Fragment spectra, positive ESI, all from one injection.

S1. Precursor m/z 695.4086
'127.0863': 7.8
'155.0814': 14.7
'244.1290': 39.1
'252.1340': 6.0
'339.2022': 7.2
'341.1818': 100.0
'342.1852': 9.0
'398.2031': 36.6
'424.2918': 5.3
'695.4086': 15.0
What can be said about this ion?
No annotation. tR 3.0 min.

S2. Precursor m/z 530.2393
'130.0650': 54.1 [C9H8N+]
'132.0806': 7.0 [C9H10N+]
'188.0704': 8.0 [C11H10NO2+]
'201.1020': 13.2 [C12H13N2O+]
'205.0970': 7.0 [C11H13N2O2+]
'229.0968': 6.2 [C13H13N2O2+]
'247.1073': 7.7 [C13H15N2O3+]
'259.0751': 6.6 [C18H11O2+]
'284.1391': 100.0 [C16H18N3O2+]
'285.1426': 9.2
Identity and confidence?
Ion formula C29H32N5O5+; adduct and structure open. Class: Carboxylic acids and derivatives. tR 3.0 min.

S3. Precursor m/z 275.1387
'100.0755': 2.9
'120.0807': 8.8 [C8H10N+]
'184.0755': 21.5 [C12H10NO+ (C3H9NO2 lost)]
'201.1385': 3.6
'229.0970': 2.8
'229.1334': 100.0 [C14H17N2O+ (CH2O2 lost)]
'230.0811': 11.4 [C13H12NO3+ (C2H7N lost)]
'230.1369': 7.4
'257.1279': 18.5 [C15H17N2O2+ (H2O lost)]
'275.1385': 9.8 [C15H19N2O3+ precursor]
Identity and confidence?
C15H19N2O3+; most likely C15H18N2O3 as [M+H]+. No structure assigned. Class: Carboxylic acids and derivatives. tR 3.1 min.

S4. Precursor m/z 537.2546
'120.0807': 21.5 [C8H10N+]
'166.0862': 84.9 [C9H12NO2+]
'225.1231': 6.4 [C11H17N2O3+]
'232.0968': 8.1 [C13H14NO3+]
'243.1338': 17.6 [C11H19N2O4+]
'261.1448': 7.7 [C11H21N2O5+]
'278.1022': 7.4 [C14H16NO5+]
'295.1287': 100.0 [C14H19N2O5+]
'296.1322': 9.6
'408.2125': 31.3 [C20H30N3O6+]
Which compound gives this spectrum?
C25H37N4O9+; most likely C25H36N4O9 as [M+H]+. No structure assigned. Class: Carboxylic acids and derivatives. tR 3.1 min.

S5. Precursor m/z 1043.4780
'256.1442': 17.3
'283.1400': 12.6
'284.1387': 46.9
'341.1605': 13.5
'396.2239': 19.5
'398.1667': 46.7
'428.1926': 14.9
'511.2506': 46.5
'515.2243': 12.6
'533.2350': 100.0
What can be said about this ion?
No confident match or formula. tR 3.1 min.

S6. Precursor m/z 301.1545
'241.0969': 4.0 [C14H13N2O2+ (C3H8O lost)]
'241.1540': 2.1
'255.1125': 4.1 [C15H15N2O2+ (C2H6O lost)]
'255.1491': 4.1 [C16H19N2O+ (CH2O2 lost)]
'256.0967': 2.9 [C15H14NO3+ (C2H7N lost)]
'272.1283': 1.9 [C16H18NO3+ (CH3N lost)]
'283.1088': 2.8
'283.1438': 23.5 [C17H19N2O2+ (H2O lost)]
'284.1474': 2.4
'301.1544': 100.0 [C17H21N2O3+ precursor]
What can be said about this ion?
C17H21N2O3+; most likely C17H20N2O3 as [M+H]+. No structure assigned. tR 3.1 min.

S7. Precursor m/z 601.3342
'116.0705': 7.8 [C5H10NO2+]
'120.0806': 8.5 [C8H10N+]
'127.0864': 17.8 [C6H11N2O+]
'155.0813': 36.0 [C7H11N2O2+]
'213.1231': 100.0 [C10H17N2O3+]
'214.1266': 5.1
'219.1126': 8.8 [C12H15N2O2+]
'270.1445': 33.5 [C12H20N3O4+]
'373.1866': 4.9 [C19H25N4O4+]
'458.2758': 3.8
What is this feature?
C30H45N6O7+; most likely C30H44N6O7 as [M+H]+. No structure assigned. Class: Polypeptides. tR 3.5 min.

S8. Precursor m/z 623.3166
'217.1334': 1.1 [C13H17N2O+]
'244.1292': 0.8 [C10H18N3O4+]
'245.1283': 1.1 [C14H17N2O2+]
'326.1842': 0.7 [C17H25N3NaO2+]
'411.1997': 1.0
'413.2404': 0.7
'429.2103': 2.9
'526.2629': 10.9 [C25H37N5NaO6+ (C5H7NO lost)]
'527.2666': 1.7
'623.3160': 100.0 [C30H44N6NaO7+ precursor]
Annotation?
C30H44N6NaO7+; most likely C30H44N6O7 as [M+Na]+. No structure assigned. Class: Polypeptides. This ion alone may not settle the call. tR 3.5 min.

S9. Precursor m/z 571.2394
'120.0807': 100.0 [C8H10N+]
'166.0861': 92.3 [C9H12NO2+]
'186.0912': 30.9 [C12H12NO+]
'232.0966': 32.1 [C13H14NO3+]
'241.0817': 20.4 [C10H13N2O5+]
'342.1446': 25.6 [C18H20N3O4+]
'360.1551': 52.3 [C18H22N3O5+]
'388.1500': 17.3 [C19H22N3O6+]
'406.1605': 28.3 [C19H24N3O7+]
'553.2286': 71.2 [C28H33N4O8+ (H2O lost)]
Identity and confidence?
C28H35N4O9+; most likely C28H34N4O9 as [M+H]+. No structure assigned. Class: Carboxylic acids and derivatives. tR 3.5 min.

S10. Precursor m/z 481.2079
'120.0807': 100.0 [C8H10N+]
'130.0650': 35.9 [C9H8N+]
'166.0862': 88.6 [C9H12NO2+]
'186.0911': 29.8 [C12H12NO+]
'188.0704': 27.2 [C11H10NO2+]
'205.0970': 30.8 [C11H13N2O2+]
'232.0967': 28.2 [C13H14NO3+]
'270.1234': 48.7 [C15H16N3O2+]
'316.1289': 43.7 [C16H18N3O4+]
'463.1972': 94.8 [C25H27N4O5+ (H2O lost)]
What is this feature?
C25H29N4O6+; most likely C25H28N4O6 as [M+H]+. No structure assigned. Class: Carboxylic acids and derivatives. tR 3.6 min.
Chance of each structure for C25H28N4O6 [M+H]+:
NC(CCC(=O)NC(Cc1ccccc1)C(=O)O)C(=O)NC(Cc1c[nH]c2ccccc12)C(=O)O (in silico): 11%
not listed: 89%

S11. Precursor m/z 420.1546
'146.0598': 6.8 [C9H8NO+]
'156.0807': 20.6 [C11H10N+]
'173.1071': 13.0 [C11H13N2+]
'174.0548': 100.0 [C10H8NO2+]
'175.0581': 6.1
'199.0862': 7.4 [C12H11N2O+]
'200.0703': 31.0 [C12H10NO2+]
'215.1177': 9.5 [C13H15N2O+]
'217.0969': 5.7 [C12H13N2O2+]
'259.1075': 8.5 [C14H15N2O3+]
Which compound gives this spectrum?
C23H22N3O5+; most likely C23H21N3O5 as [M+H]+. No structure assigned. tR 4.3 min.

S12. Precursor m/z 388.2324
'128.0704': 100.0 [C6H10NO2+]
'180.1015': 9.8 [C10H14NO2+]
'198.1121': 12.1 [C10H16NO3+]
'226.1071': 27.2 [C11H16NO4+]
'244.1176': 84.2 [C11H18NO5+]
'245.1208': 2.9
'262.1281': 18.5 [C11H20NO6+]
'325.1540': 3.7
'370.2220': 14.0 [C19H32NO6+ (H2O lost)]
'388.2324': 81.0 [C19H34NO7+ precursor]
Identity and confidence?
Tentative composition C19H34NO7+. tR 4.3 min.

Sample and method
Source: Streptomyces sp.
MS platform: Q Exactive
Preparation in this study: Strains grown 14 days at 28 C on solid ISP-2 in 96-deep-well plates, extracted with methanol by sonication, dried, redissolved in 50% methanol. Kinetex C18 UHPLC, Q Exactive, positive mode DDA.
Material: culture extract
Extract: methanol
Medium: ISP-2 agar
Time: 14 days
Method: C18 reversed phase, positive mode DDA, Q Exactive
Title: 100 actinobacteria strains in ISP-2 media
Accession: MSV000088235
